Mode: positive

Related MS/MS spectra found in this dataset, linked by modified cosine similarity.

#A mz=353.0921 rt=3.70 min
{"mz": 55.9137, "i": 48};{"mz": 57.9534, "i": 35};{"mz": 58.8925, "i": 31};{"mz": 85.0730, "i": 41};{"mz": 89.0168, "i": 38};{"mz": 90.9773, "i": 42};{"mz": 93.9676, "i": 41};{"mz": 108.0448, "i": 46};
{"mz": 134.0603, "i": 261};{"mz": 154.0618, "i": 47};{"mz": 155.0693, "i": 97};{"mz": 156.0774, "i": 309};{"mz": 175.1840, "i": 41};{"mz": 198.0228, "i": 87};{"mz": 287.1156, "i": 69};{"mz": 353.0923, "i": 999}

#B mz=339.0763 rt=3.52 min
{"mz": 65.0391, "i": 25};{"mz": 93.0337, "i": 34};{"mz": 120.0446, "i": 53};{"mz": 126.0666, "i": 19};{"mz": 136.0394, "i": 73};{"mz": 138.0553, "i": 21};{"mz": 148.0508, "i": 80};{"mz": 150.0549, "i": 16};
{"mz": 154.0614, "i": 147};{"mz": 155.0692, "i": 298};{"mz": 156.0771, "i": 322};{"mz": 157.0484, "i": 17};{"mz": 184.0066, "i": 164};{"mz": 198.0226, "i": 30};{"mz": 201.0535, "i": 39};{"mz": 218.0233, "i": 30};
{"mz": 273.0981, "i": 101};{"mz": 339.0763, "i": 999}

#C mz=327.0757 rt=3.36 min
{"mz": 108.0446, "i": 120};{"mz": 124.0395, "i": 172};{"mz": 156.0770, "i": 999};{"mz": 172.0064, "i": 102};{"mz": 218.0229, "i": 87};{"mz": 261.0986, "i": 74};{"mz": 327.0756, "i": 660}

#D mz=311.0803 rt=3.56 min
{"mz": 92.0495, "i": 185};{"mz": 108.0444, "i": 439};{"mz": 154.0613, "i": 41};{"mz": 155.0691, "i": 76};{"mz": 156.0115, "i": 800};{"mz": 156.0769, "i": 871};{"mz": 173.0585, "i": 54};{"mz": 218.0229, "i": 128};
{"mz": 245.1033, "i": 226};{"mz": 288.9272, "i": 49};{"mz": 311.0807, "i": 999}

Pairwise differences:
C - D: 15.9954 (+O)
B - D: 27.9960 (+CO)
A - D: 42.0118 (+C2H2O)

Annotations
D: Fragments: 245.1033 C12H13N4O2+, 218.0229 C6H8N3O4S+, 156.0769 C6H10N3O2+, 156.0115 C6H6NO2S+, 108.0444 C6H6NO+, 92.0495 C6H6N+. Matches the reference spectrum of Sulfadimethoxine. Formula C12H14N4O4S, ion [M+H]+, structure COc1cc(NS(=O)(=O)c2ccc(N)cc2)nc(OC)n1. Alternative with the same formula: Sulfadoxine (COc1ncnc(NS(=O)(=O)c2ccc(N)cc2)c1OC).
C: Assigned ions: 172.0064 C6H6NO3S+, 156.0770 C6H10N3O2+, 124.0395 C6H6NO2+, 108.0446 C6H6NO+. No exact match. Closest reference: Sulfamethoxazole hydroxylamine, Cc1cc(NS(=O)(=O)c2ccc(NO)cc2)no1 ([M+H]+ 270.0543), shifted by +57.0215 (+C2H3NO). That gives C12H14N4O5S ([M+H]+). Treat the relationship as a lead only.
B: C13H15N4O5S+; most likely C13H14N4O5S as [M+H]+. No structure assigned. Likely class: Benzene and substituted derivatives.
A: [M+H]+ of C14H16N4O5S. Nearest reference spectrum N4-Acetylsulfadimethoxine, COc1cc(OC)nc(NS(=O)(=O)c2ccc(NC(C)=O)cc2)n1; the fit is partial, so an isomer is as likely.
